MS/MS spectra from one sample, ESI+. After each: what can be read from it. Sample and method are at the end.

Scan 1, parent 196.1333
{"mass": [81.0701, 93.0699, 95.0856, 113.9632, 131.9748, 136.0752, 136.0844, 150.0914, 153.0492, 154.1590, 161.1328, 164.0709, 164.1077, 178.1226, 196.1333], "y": [6, 5, 9, 9, 5, 11, 5, 7, 9, 9, 6, 5, 7, 100, 90], "ion": ["C6H9+", "C7H9+", "C7H11+", "", "", "C8H10NO+ (C3H8O lost)", "", "C9H12NO+ (C2H6O lost)", "", "", "", "", "C10H14NO+ (CH4O lost)", "C11H16NO+ (H2O lost)", "precursor"]}
Interpretation: Composition C11H18NO2+; not identified further. Eluted at 6.2 min.

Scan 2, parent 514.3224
{"mass": [81.0701, 86.0965, 87.0442, 88.0216, 89.0598, 96.0808, 99.0441, 99.0805, 100.1119, 111.0441, 114.0913, 117.0546, 129.0911, 133.0860, 143.1069, 161.0813, 182.1538, 187.1313, 194.1178, 206.1175, 210.1490, 215.1278, 224.1280, 228.1600, 231.1589, 256.1543, 259.1547, 259.2013, 270.1486, 303.1795, 313.1529, 337.2131, 369.2393, 447.3461, 479.1880, 497.2965], "y": [10, 5, 9, 5, 47, 5, 100, 15, 6, 5, 13, 45, 8, 46, 7, 5, 8, 6, 5, 7, 33, 46, 8, 5, 4, 7, 7, 6, 6, 6, 14, 6, 5, 5, 4, 9], "ion": ["C6H9+", "", "C4H7O2+", "", "C4H9O2+", "", "C5H7O2+", "C6H11O+", "", "C6H7O2+", "", "C5H9O3+", "C7H13O2+", "C6H13O3+", "C8H15O2+", "C7H13O4+", "C11H20NO+", "", "C11H16NO2+", "C12H16NO2+", "C12H20NO2+", "C11H19O4+", "C12H18NO3+", "C12H22NO3+", "C12H23O4+", "C13H22NO4+", "C13H23O5+", "", "C17H20NO2+", "", "", "", "", "", "", "C23H45O11+ (NH3 lost)"]}
Interpretation: Composition C23H48NO11+; not identified further. Eluted at 6.6 min.

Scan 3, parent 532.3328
{"mass": [81.0701, 84.0446, 84.0811, 86.0966, 87.0443, 89.0598, 99.0441, 99.0805, 103.0754, 113.0960, 117.0547, 120.0810, 129.1024, 131.0705, 133.0861, 143.1069, 151.0969, 161.0811, 171.1021, 177.1124, 187.1327, 223.1173, 231.1598, 327.2020, 447.3456, 515.3073], "y": [28, 5, 6, 21, 18, 100, 4, 34, 4, 7, 76, 10, 6, 4, 91, 27, 5, 5, 11, 14, 5, 4, 6, 5, 6, 19], "ion": ["C6H9+", "", "", "", "C4H7O2+", "C4H9O2+", "C5H7O2+", "C6H11O+", "C5H11O2+", "C7H13O+", "C5H9O3+", "", "", "C6H11O3+", "C6H13O3+", "C8H15O2+", "C6H15O4+", "C7H13O4+", "C9H15O3+", "C8H17O4+", "C10H19O3+", "C9H19O6+", "C12H23O4+", "C14H31O8+", "", "C23H47O12+ (NH3 lost)"]}
Interpretation: Composition C23H50NO12+; not identified further. Eluted at 5.9 min.

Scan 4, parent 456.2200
{"mass": [81.0700, 86.0966, 89.0599, 99.0441, 109.0647, 117.0548, 120.0808, 133.0856, 241.1232, 283.1346, 287.1275, 301.1436, 315.1220, 315.1589, 325.1436, 329.1382, 333.1328, 343.1211, 343.1545, 347.1494, 357.1688, 361.1287, 361.1666, 371.1487, 375.1390, 375.1828, 389.1134, 389.1633, 393.1476, 403.1765, 407.1331, 407.1711, 421.1459, 421.1931, 439.1461, 439.2095], "y": [17, 25, 31, 100, 17, 22, 22, 21, 19, 20, 19, 19, 21, 21, 20, 22, 20, 20, 24, 17, 19, 23, 28, 18, 23, 24, 17, 27, 19, 29, 25, 21, 29, 42, 17, 18], "ion": ["C6H9+", "", "C4H9O2+", "C5H7O2+", "C7H9O+", "C5H9O3+", "", "C6H13O3+", "C16H17O2+", "", "", "", "", "C19H23O4+", "C20H21O4+", "C19H21O5+", "", "", "C20H23O5+", "C19H23O6+", "C21H25O5+ (CH9NO4 lost)", "C19H21O7+ (C3H13NO2 lost)", "", "C21H23O6+ (CH11NO3 lost)", "", "", "", "", "", "C22H27O7+ (2 H2O + NH3 lost)", "", "C21H27O8+ (CH7NO lost)", "", "", "", ""]}
Interpretation: Composition C22H34NO9+; not identified further. Eluted at 6.4 min.

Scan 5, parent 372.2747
{"mass": [81.0700, 85.0285, 95.0855, 109.1011, 144.1019, 149.1325, 151.1481, 175.1481, 193.1586, 295.1899, 372.2745], "y": [33, 91, 40, 13, 6, 5, 27, 14, 10, 9, 100], "ion": ["C6H9+", "C4H5O2+", "C7H11+", "C8H13+", "C7H14NO2+", "C11H17+", "C11H19+", "C13H19+", "C13H21O+", "C17H27O4+ (C3H11NO lost)", "precursor"]}
Interpretation: Fragments are those of a acylcarnitine. Mass fits CAR 13:1;O, C20H37NO5, as [M+H]+. Eluted at 6.4 min.

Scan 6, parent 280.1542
{"mass": [84.0810, 99.0805, 117.0547, 119.0491, 123.0441, 136.0758, 147.0443, 165.0548, 182.0813, 234.1488, 280.1572], "y": [6, 6, 5, 7, 8, 100, 6, 54, 77, 4, 5], "ion": ["", "C6H11O+", "", "C8H7O+", "C7H7O2+", "C8H10NO+ tyrosine immonium", "C9H7O2+", "C9H9O3+", "C9H12NO3+ (C6H10O lost)", "C14H20NO2+ (CH2O2 lost)", "precursor"]}
Interpretation: Level 2: C15H21NO4 | [M+H]+ | CCCCCC(=O)NC(Cc1ccc(O)cc1)C(=O)O. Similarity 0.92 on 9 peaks. Eluted at 6.0 min.

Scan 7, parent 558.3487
{"mass": [81.0700, 86.0966, 87.0442, 89.0598, 99.0441, 99.0804, 117.0546, 133.0859, 161.0810, 177.1121, 187.1331, 195.1222, 347.2070, 541.3224], "y": [6, 7, 8, 48, 100, 20, 13, 19, 8, 13, 5, 4, 12, 11], "ion": ["C6H9+", "", "C4H7O2+", "C4H9O2+", "C5H7O2+", "C6H11O+", "C5H9O3+", "C6H13O3+", "C7H13O4+", "C8H17O4+", "C10H19O3+", "C8H19O5+", "", "C25H49O12+ (NH3 lost)"]}
Interpretation: C25H52NO12+; most likely C25H48O12 as [M+NH4]+. No structure assigned. Eluted at 6.5 min.

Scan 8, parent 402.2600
{"mass": [79.0536, 81.0692, 84.0445, 85.0286, 86.0966, 93.0700, 95.0856, 98.0601, 99.0441, 107.0856, 116.0707, 121.1013, 129.0657, 141.0656, 144.1021, 146.1176, 149.1328, 163.1483, 181.1589, 184.1335, 197.1287, 199.1687, 211.1443, 225.1249, 229.1549, 239.1393, 257.1496, 259.2017, 307.1185, 321.1338, 339.1457, 349.1648, 353.1248, 367.1368, 367.1770, 384.2499], "y": [4, 14, 11, 37, 52, 6, 10, 21, 18, 8, 20, 15, 9, 6, 6, 37, 6, 25, 6, 20, 22, 6, 100, 5, 89, 50, 17, 5, 6, 5, 5, 5, 5, 7, 5, 8], "ion": ["C6H7+", "C6H9+", "C4H6NO+", "C4H5O2+", "C5H12N+", "C7H9+", "C7H11+", "C5H8NO+", "C5H7O2+", "C8H11+", "C5H10NO2+", "C9H13+", "C5H9N2O2+", "C6H9N2O2+", "C7H14NO2+", "C7H16NO2+", "C11H17+", "C12H19+", "C12H21O+", "C10H18NO2+", "C10H17N2O2+", "C12H23O2+", "C11H19N2O2+", "", "C11H21N2O3+", "C12H19N2O3+", "C12H21N2O4+", "C13H27N2O3+", "", "", "", "", "", "", "", "C19H34N3O5+ (H2O lost)"]}
Interpretation: C19H36N3O6+; most likely C19H35N3O6 as [M+H]+. No structure assigned. Eluted at 5.9 min.

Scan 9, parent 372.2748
{"mass": [81.0701, 85.0285, 95.0856, 99.0441, 109.1012, 133.1010, 144.1021, 151.1482, 175.1482, 193.1587, 211.1694, 295.1915, 337.1661, 372.2766], "y": [11, 100, 19, 29, 9, 5, 5, 12, 8, 8, 5, 14, 5, 90], "ion": ["C6H9+", "C4H5O2+", "C7H11+", "C5H7O2+", "C8H13+", "C10H13+", "C7H14NO2+", "C11H19+", "C13H19+", "C13H21O+", "C13H23O2+", "C17H27O4+ (C3H11NO lost)", "", "precursor"]}
Interpretation: acylcarnitine; CAR 13:1;O; C20H37NO5; [M+H]+. Eluted at 6.3 min.

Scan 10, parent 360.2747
{"mass": [85.0285, 99.0441, 163.1482, 181.1588, 283.1902, 360.2755], "y": [100, 69, 6, 6, 17, 79], "ion": ["C4H5O2+", "C5H7O2+", "C12H19+", "C12H21O+", "C16H27O4+ (C3H11NO lost)", "precursor"]}
Interpretation: [M+H]+ of CAR 12:0;O, C19H37NO5 (rule-based lipid annotation). Eluted at 6.2 min.

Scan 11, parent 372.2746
{"mass": [81.0700, 85.0285, 95.0855, 99.0440, 109.1012, 123.1168, 151.1481, 165.1639, 175.1482, 193.1587, 295.1899, 313.2010, 372.2757], "y": [12, 98, 22, 75, 17, 4, 8, 10, 6, 17, 53, 7, 100], "ion": ["C6H9+", "C4H5O2+", "C7H11+", "C5H7O2+", "C8H13+", "C9H15+", "C11H19+", "C12H21+", "C13H19+", "C13H21O+", "C17H27O4+ (C3H11NO lost)", "C17H29O5+ (C3H9N lost)", "precursor"]}
Interpretation: acylcarnitine; CAR 13:1;O; C20H37NO5; [M+H]+. Eluted at 6.5 min.

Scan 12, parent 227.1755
{"mass": [79.0544, 81.0701, 83.0858, 86.0602, 93.0699, 95.0492, 95.0856, 100.1121, 107.0493, 107.0856, 109.1015, 117.0699, 121.0649, 121.1013, 123.0806, 129.0658, 131.0855, 135.0805, 135.1168, 139.0755, 145.1012, 149.0600, 149.0961, 153.0912, 163.0756, 163.1118, 166.1591, 167.0709, 167.1068, 177.0911, 179.1180, 181.1222, 184.1696, 195.1019, 209.1169, 209.1633], "y": [27, 32, 15, 100, 50, 16, 53, 80, 15, 59, 16, 21, 41, 47, 15, 78, 16, 47, 72, 17, 34, 20, 42, 20, 30, 100, 59, 24, 36, 24, 23, 38, 26, 46, 20, 21], "ion": ["C6H7+", "C6H9+", "C6H11+", "C4H8NO+", "C7H9+", "C6H7O+", "C7H11+", "C6H14N+", "C7H7O+", "C8H11+", "C8H13+", "C9H9+", "C8H9O+", "C9H13+", "C8H11O+", "C5H9N2O2+ (C7H14 lost)", "C10H11+ (C2H12N2O2 lost)", "C9H11O+ (C3H12N2O lost)", "C10H15+ (C2H8N2O2 lost)", "C8H11O2+ (C4H12N2 lost)", "C11H13+ (CH10N2O2 lost)", "", "C10H13O+ (C2H10N2O lost)", "C9H13O2+ (C3H10N2 lost)", "", "C11H15O+ (CH8N2O lost)", "C11H20N+ (CH3NO2 lost)", "", "C10H15O2+ (C2H8N2 lost)", "", "C10H15N2O+ (C2H8O lost)", "C11H17O2+ (CH6N2 lost)", "C11H22NO+ (HNCO lost)", "", "", ""]}
Interpretation: Composition C12H23N2O2+; not identified further. Eluted at 6.6 min.

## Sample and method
Source given for the study: environmental samples
Acquired on: Q Exactive
Study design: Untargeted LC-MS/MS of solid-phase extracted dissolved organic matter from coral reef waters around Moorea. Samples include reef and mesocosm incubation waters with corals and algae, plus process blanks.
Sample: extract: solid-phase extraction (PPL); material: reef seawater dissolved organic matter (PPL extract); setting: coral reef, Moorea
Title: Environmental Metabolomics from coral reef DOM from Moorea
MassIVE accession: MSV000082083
